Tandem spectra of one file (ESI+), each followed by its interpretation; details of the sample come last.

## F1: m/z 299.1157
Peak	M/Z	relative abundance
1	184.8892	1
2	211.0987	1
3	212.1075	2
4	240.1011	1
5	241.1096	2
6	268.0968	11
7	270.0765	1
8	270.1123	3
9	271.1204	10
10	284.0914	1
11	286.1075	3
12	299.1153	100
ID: Unassigned. It comes off at 5.0 min.

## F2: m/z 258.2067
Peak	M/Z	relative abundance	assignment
1	79.0549	3
2	81.0706	11	C6H9+
3	83.0861	9	C6H11+
4	93.0704	5	C7H9+
5	95.0860	9	C7H11+
6	97.0652	3
7	97.1017	6	C7H13+
8	107.0859	10	C8H11+
9	111.0808	3
10	121.1015	7	C9H13+
11	131.0857	3
12	163.1482	24	C12H19+ (loss of C2H9NO3)
13	173.1326	10	C13H17+ (loss of CH11NO3)
14	180.1748	26	C12H22N+ (loss of C2H6O3)
15	181.1587	11	C12H21O+ (loss of C2H7NO2)
16	198.1854	4	C12H24NO+ (loss of C2H4O2)
17	208.1697	11	C13H22NO+ (loss of CH6O2)
18	226.1802	100	C13H24NO2+ (loss of CH4O)
ID: C14H28NO3+; most likely C14H27NO3 as [M+H]+. No structure assigned. Class: Fatty Acyls. Confidence 0.99. It comes off at 5.0 min.
Candidates for C14H27NO3 [M+H]+, with the chance of each: COC(=O)CCCCCCCCCCCC(N)=O (in silico) (0.09); 14-amino-14-oxotetradecanoic acid, NC(=O)CCCCCCCCCCCCC(=O)O (in silico) (0.03); other (0.88)

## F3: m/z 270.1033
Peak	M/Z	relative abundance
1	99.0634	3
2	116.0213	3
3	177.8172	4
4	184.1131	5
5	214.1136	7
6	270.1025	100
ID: No confident match or formula. It comes off at 5.0 min.

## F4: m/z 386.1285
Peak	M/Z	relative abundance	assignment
1	92.0500	3	C6H6N+
2	106.0655	3	C7H8N+
3	108.0447	5	C6H6NO+
4	156.0119	8	C6H6NO2S+
5	202.0975	3	C11H12N3O+
6	215.0929	4	C11H11N4O+
7	217.1073	2
8	229.1086	49	C12H13N4O+
9	230.1159	20
10	231.1240	24	C12H15N4O+
11	231.1452	2
12	293.0707	5	C12H13N4O3S+ (loss of C6H7N)
13	305.1278	2
14	309.6623	2
15	309.6990	3
16	311.0810	2
17	320.1515	5	C18H18N5O+ (loss of H2O2S)
18	386.1283	100	C18H20N5O3S+ precursor
ID: C18H20N5O3S+; most likely C18H19N5O3S as [M+H]+. No structure assigned. Class: Benzene and substituted derivatives. Confidence 0.98. It comes off at 5.1 min.
Candidates for C18H19N5O3S [M+H]+, with the chance of each: Nc1ccc(S(=O)(=O)Nc2nc3ccccc3nc2N2CCOCC2)cc1 (0.11); other (0.89)

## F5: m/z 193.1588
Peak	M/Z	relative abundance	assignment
1	79.0548	10	C6H7+
2	81.0705	31	C6H9+
3	91.0547	10	C7H7+
4	93.0704	23	C7H9+
5	95.0861	48	C7H11+ (loss of C6H10O)
6	97.0652	8	C6H9O+ (loss of C7H12)
7	105.0705	16	C8H9+ (loss of C5H12O)
8	107.0860	19	C8H11+ (loss of C5H10O)
9	109.1016	30	C8H13+ (loss of C5H8O)
10	111.0808	9	C7H11O+ (loss of C6H10)
11	119.0859	36	C9H11+ (loss of C4H10O)
12	121.1017	14	C9H13+ (loss of C4H8O)
13	133.1014	33	C10H13+ (loss of C3H8O)
14	135.1172	13	C10H15+ (loss of C3H6O)
15	147.1167	19	C11H15+ (loss of C2H6O)
16	149.1327	18	C11H17+ (loss of C2H4O)
17	175.1483	94	C13H19+ (loss of H2O)
18	193.1588	100	C13H21O+ precursor
ID: Ion formula C13H21O+; adduct and structure open. Possibly formed in the source. Confidence 1.00. It comes off at 5.1 min.

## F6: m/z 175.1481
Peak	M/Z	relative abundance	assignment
1	79.0549	7	C6H7+ (loss of C7H12)
2	81.0704	10	C6H9+ (loss of C7H10)
3	91.0547	15	C7H7+ (loss of C6H12)
4	93.0705	12	C7H9+ (loss of C6H10)
5	95.0860	8	C7H11+ (loss of C6H8)
6	105.0703	21	C8H9+ (loss of C5H10)
7	107.0857	6	C8H11+ (loss of C5H8)
8	109.1013	3	C8H13+ (loss of C5H6)
9	119.0859	32	C9H11+ (loss of C4H8)
10	133.1014	36	C10H13+ (loss of C3H6)
11	133.9306	4
12	147.1172	20	C11H15+ (loss of C2H4)
13	148.0867	4
14	151.9415	4
15	158.0715	4
16	175.1482	100	C13H19+ precursor
ID: Ion formula C13H19+; adduct and structure open. Possibly formed in the source. Confidence 1.00. It comes off at 5.1 min.

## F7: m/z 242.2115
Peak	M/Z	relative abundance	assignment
1	81.0705	16	C6H9+
2	83.0862	9	C6H11+
3	91.0549	3	C7H7+
4	93.0704	10	C7H9+
5	95.0861	26	C7H11+
6	97.1014	4	C7H13+
7	105.0702	4	C8H9+
8	107.0860	4	C8H11+
9	109.1016	16	C8H13+
10	111.0808	4	C7H11O+
11	119.0858	6	C9H11+
12	133.1014	11	C10H13+
13	147.1168	5	C11H15+ (loss of C3H13NO2)
14	175.1483	13	C13H19+ (loss of CH9NO2)
15	193.1592	5	C13H21O+ (loss of CH7NO)
16	210.1854	28	C13H24NO+ (loss of CH4O)
17	225.1850	10	C14H25O2+ (loss of NH3)
18	242.2116	100	C14H28NO2+ precursor
ID: Ion formula C14H28NO2+; adduct and structure open. Confidence 1.00. It comes off at 5.1 min.

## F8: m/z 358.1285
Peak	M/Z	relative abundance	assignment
1	210.0923	4
2	212.0702	3
3	240.1027	6	C15H14NO2+
4	266.0811	50	C16H12NO3+ (loss of C3H8O3)
5	284.0920	23	C16H14NO4+ (loss of C3H6O2)
6	309.6970	2
7	312.0865	91	C17H14NO5+ (loss of C2H6O)
8	330.0972	100	C17H16NO6+ (loss of C2H4)
ID: C19H20NO6+; most likely C19H19NO6 as [M+H]+. No structure assigned. Confidence 0.87. It comes off at 5.3 min.
Candidates for C19H19NO6 [M+H]+, with the chance of each: CCOC(=O)c1cn2c(cc1=O)-c1cc3c(cc1CC2)OCC(O)CO3 (0.10); other (0.90)

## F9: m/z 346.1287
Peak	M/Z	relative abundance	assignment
1	163.0992	10	C10H13NO+•
2	178.0864	12	C10H12NO2+
3	204.1020	23	C12H14NO2+
4	216.1020	28	C13H14NO2+
5	217.1099	14	C13H15NO2+•
6	218.1176	13	C13H16NO2+
7	227.0939	16	C14H13NO2+•
8	228.1019	11	C14H14NO2+
9	272.0917	34	C15H14NO4+ (loss of C3H6O2)
10	273.0994	15	C15H15NO4+•
11	283.0840	11	C16H13NO4+•
12	290.1025	23	C15H16NO5+ (loss of C3H4O)
13	300.0871	100	C16H14NO5+ (loss of C2H6O)
14	300.1223	12
15	313.1308	66
16	318.0972	63	C16H16NO6+ (loss of C2H4)
17	318.1338	25	C17H20NO5+ (loss of CO)
18	346.1286	39	C18H20NO6+ precursor
ID: Best ion formula, uncertain: C18H20NO6+. Confidence 0.69. It comes off at 5.3 min.

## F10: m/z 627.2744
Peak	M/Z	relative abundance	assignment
1	184.1121	4
2	212.1072	3
3	268.0969	100	C16H14NO3+
4	286.1075	34	C16H16NO4+
5	313.1308	4
6	314.1378	13	C15H22O7+•
ID: Ion formula C36H39N2O8+; adduct and structure open. Class: Coumarins and derivatives. Confidence 0.99. It comes off at 5.3 min.
Candidates for C18H19NO4 [2M+H]+, with the chance of each: Coumarin 314, CCOC(=O)c1cc2cc3c4c(c2oc1=O)CCCN4CCC3 (0.30); other (0.70)

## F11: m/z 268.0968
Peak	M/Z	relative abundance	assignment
1	184.1122	6	C13H14N+ (loss of C3O3)
2	212.1071	14	C14H14NO+ (loss of C2O2)
3	240.1017	2	C15H14NO2+ (loss of CO)
4	268.0969	100	C16H14NO3+ precursor
ID: Ion formula C16H14NO3+; adduct and structure open. Class: Coumarins and derivatives. Confidence 1.00. It comes off at 5.4 min.
Candidates, with the chance of each: Coumarin 343, O=C(O)c1cc2cc3c4c(c2oc1=O)CCCN4CCC3 as [M+H-H2O]+ (0.30); Cc1cc(=O)oc2c1c(=O)n1c3c(cccc23)CCC1 as [M+H]+ (0.04); other (0.66)

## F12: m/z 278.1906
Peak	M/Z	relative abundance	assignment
1	84.0813	6	C5H10N+
2	91.0548	38	C7H7+
3	105.0702	27	C8H9+
4	108.8626	2
5	117.0701	27	C9H9+
6	155.0852	8	C12H11+
7	178.0775	3
8	179.0856	2	C14H11+ (loss of C6H13N)
9	183.9122	4
10	191.0853	13	C15H11+ (loss of C5H13N)
11	204.0936	3
12	205.1021	7	C16H13+ (loss of C4H11N)
13	213.9221	8
14	218.1087	7
15	233.1326	43	C18H17+ (loss of C2H7N)
16	233.1547	3
17	236.9388	3
18	278.1902	100	C20H24N+ precursor
ID: Ion formula C20H24N+; adduct and structure open. Class: Dibenzocycloheptenes. Confidence 1.00. It comes off at 5.6 min.

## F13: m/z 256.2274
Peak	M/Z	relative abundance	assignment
1	81.0705	68	C6H9+
2	83.0862	50	C6H11+
3	95.0861	100	C7H11+
4	97.1017	68	C7H13+
5	107.0858	19	C8H11+
6	109.1016	45	C8H13+
7	111.1174	24	C8H15+
8	119.0861	15	C9H11+
9	121.1015	37	C9H13+
10	123.1172	25	C9H15+
11	133.1016	18	C10H13+
12	135.1172	16	C10H15+
13	139.1125	19	C9H15O+
14	147.1169	22
15	203.1796	56	C15H23+ (loss of 2 H2O + NH3)
16	221.1904	40	C15H25O+ (loss of H2O + NH3)
17	239.2010	14	C15H27O2+ (loss of NH3)
18	256.2270	26	C15H30NO2+ precursor
ID: Ion formula C15H30NO2+; adduct and structure open. Confidence 0.99. It comes off at 5.8 min.

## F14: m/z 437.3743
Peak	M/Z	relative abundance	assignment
1	81.0705	51	C6H9+
2	93.0703	20	C7H9+
3	95.0860	44	C7H11+
4	107.0859	27	C8H11+
5	109.1015	22	C8H13+
6	119.0858	21	C9H11+
7	121.1013	27	C9H13+
8	135.1167	18	C10H15+
9	145.1011	22	C11H13+
10	159.1170	18	C12H15+
11	210.1854	26	C13H24NO+
12	367.2987	33
13	384.3257	54	C26H42NO+ (loss of 2 H2O + NH3)
14	385.3101	100
15	402.3369	100	C26H44NO2+ (loss of H2O + NH3)
16	403.3204	35
17	420.3471	29	C26H46NO3+ (loss of NH3)
18	437.3736	31	C26H49N2O3+ precursor
ID: Formula C26H48N2O3 ([M+H]+), rings plus double bonds: 4. No structure assigned. It comes off at 6.0 min.

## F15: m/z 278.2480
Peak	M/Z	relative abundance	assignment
1	81.0705	95	C6H9+
2	91.0547	43	C7H7+
3	93.0705	32	C7H9+
4	95.0861	100	C7H11+
5	105.0703	39	C8H9+
6	107.0860	25	C8H11+
7	109.1016	66	C8H13+
8	117.0701	31	C9H9+
9	121.1013	32	C9H13+
10	123.1169	37	C9H15+
11	135.1172	34	C10H15+
12	137.1323	20	C10H17+
13	149.1325	25	C11H17+
14	173.1331	21
15	233.1331	38
16	243.2106	46	C18H27+ (loss of H2O + NH3)
17	261.2213	79	C18H29O+ (loss of NH3)
18	278.2475	45	C18H32NO+ precursor
ID: Ion formula C18H32NO+; adduct and structure open. Confidence 0.96. It comes off at 6.8 min.

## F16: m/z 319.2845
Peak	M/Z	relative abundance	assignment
1	85.1018	20	C6H13+
2	89.0603	100
3	107.0708	3	C4H11O3+
4	133.0862	20
5	151.0967	29	C6H15O4+
6	182.8943	2
7	200.9869	3
8	233.8886	2
ID: Tentative: Triethylene Glycol Monododecyl Ether (C18H38O4, [M+H]+), CCCCCCCCCCCCOCCOCCOCCO, or a close isomer. The spectrum does not place double bonds or branches. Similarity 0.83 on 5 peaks. It comes off at 7.3 min.

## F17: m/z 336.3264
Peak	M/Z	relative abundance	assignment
1	81.0705	87	C6H9+
2	83.0861	48	C6H11+
3	93.0704	19	C7H9+
4	95.0861	100	C7H11+
5	97.1017	47	C7H13+
6	107.0858	20	C8H11+
7	109.1016	66	C8H13+
8	119.0860	14	C9H11+
9	121.1012	24	C9H13+
10	123.1171	25	C9H15+
11	133.1013	24	C10H13+
12	135.1170	21	C10H15+
13	137.1325	14	C10H17+
14	161.1330	15	C12H17+
15	175.1484	13	C13H19+
16	301.2887	38	C22H37+ (loss of H2O + NH3)
17	319.2995	60	C22H39O+ (loss of NH3)
18	336.3267	25	C22H42NO+ precursor
ID: Ion formula C22H42NO+; adduct and structure open. Confidence 0.99. It comes off at 7.5 min.

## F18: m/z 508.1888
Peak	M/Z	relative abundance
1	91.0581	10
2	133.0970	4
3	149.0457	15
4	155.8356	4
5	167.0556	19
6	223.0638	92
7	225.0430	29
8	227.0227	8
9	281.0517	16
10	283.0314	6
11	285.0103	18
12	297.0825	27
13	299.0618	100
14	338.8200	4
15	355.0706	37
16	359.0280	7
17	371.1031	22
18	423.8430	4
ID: No annotation. It comes off at 7.8 min.

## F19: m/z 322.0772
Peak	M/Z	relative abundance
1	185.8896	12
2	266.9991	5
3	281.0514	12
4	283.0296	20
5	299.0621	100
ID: Not annotated. It comes off at 7.8 min.

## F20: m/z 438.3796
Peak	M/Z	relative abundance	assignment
1	85.1018	12	C6H13+
2	89.0603	100
3	97.1018	3
4	111.1178	3
5	133.0861	57
6	151.0967	4
7	177.1124	11
8	184.8893	4
9	231.1265	3
10	239.1492	19	C10H23O6+
11	271.2637	4
12	273.9047	3
13	309.3816	3
14	317.9994	3
15	393.0218	3
16	421.3534	25	C23H49O6+ (loss of NH3)
ID: C23H52NO6+; most likely C23H48O6 as [M+NH4]+. No structure assigned. Class: Organooxygen compounds. Confidence 0.97. It comes off at 7.9 min.
Candidates for C23H48O6 [M+NH4]+, with the chance of each: 2-[2-[2-[2-(2-tridecoxyethoxy)ethoxy]ethoxy]ethoxy]ethanol, CCCCCCCCCCCCCOCCOCCOCCOCCOCCO (0.30); other (0.70)

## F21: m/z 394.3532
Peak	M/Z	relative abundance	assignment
1	80.9485	3
2	85.1017	12	C6H13+
3	89.0603	100
4	107.0708	5	C4H11O3+
5	133.0860	33
6	151.0965	9	C6H15O4+
7	161.0622	2
8	177.1127	8
9	195.1227	32	C8H19O5+
10	271.2645	3
11	377.3260	36	C21H45O5+ (loss of NH3)
ID: C21H48NO5+; most likely C21H44O5 as [M+NH4]+. No structure assigned. Class: Organooxygen compounds. Confidence 0.95. It comes off at 8.0 min.
Candidates for C21H44O5 [M+NH4]+, with the chance of each: 2-[2-[2-(2-tridecoxyethoxy)ethoxy]ethoxy]ethanol, CCCCCCCCCCCCCOCCOCCOCCOCCO (0.09); 2-[2-[2-(2-tridecan-7-yloxyethoxy)ethoxy]ethoxy]ethanol, CCCCCCC(CCCCCC)OCCOCCOCCOCCO (0.06); CCCCCCCCCCCC(C)OCCOCCOCCOCCO (in silico) (0.04); other (0.81)

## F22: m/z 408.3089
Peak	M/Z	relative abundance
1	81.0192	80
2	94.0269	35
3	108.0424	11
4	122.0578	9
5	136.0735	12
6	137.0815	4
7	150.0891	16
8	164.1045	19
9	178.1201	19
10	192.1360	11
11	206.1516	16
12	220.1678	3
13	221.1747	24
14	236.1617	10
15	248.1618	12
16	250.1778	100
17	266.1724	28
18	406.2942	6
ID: No annotation. It comes off at 8.9 min.

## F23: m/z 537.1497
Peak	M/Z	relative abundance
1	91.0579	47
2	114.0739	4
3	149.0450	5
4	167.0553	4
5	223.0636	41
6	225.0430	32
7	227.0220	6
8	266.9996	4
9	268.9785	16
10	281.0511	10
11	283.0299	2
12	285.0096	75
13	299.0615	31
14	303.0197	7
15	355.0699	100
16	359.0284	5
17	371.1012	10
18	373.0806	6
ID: Unassigned. It comes off at 9.0 min.

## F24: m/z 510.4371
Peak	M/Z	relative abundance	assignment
1	83.0864	3
2	85.1018	17	C6H13+
3	87.0445	2
4	89.0603	100
5	90.9776	9
6	92.8590	2
7	97.1021	6	C7H13+
8	107.0711	3
9	117.0920	3
10	133.0861	49
11	158.9648	4
12	177.1122	14
13	226.9522	3
14	238.9081	3
15	239.1500	2
16	283.1747	13
17	299.2960	7
18	493.4084	19
ID: C27H60NO7+; most likely C27H56O7 as [M+NH4]+. No structure assigned. Class: Organooxygen compounds. Confidence 0.97. It comes off at 9.2 min.
Candidates for C27H56O7 [M+NH4]+, with the chance of each: CCCCCCCCCCCCCCCOCCOCCOCCOCCOCCOCCO (0.50); other (0.50)

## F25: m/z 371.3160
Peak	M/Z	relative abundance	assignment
1	83.0497	10	C5H7O+
2	101.0602	69	C5H9O2+
3	111.0444	93	C6H7O2+
4	129.0548	100	C6H9O3+
5	147.0653	72	C6H11O4+
ID: [M+H]+ of Di(2-ethylhexyl) adipate (C22H42O4); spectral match. O=C(CCCCC(=O)OCC(CC)CCCC)OCC(CC)CCCC. Compound class: Fatty Acyls. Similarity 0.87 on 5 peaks. It comes off at 10.4 min.

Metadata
Mass spectrometer: Q Exactive
Run type: pooled QC
Method: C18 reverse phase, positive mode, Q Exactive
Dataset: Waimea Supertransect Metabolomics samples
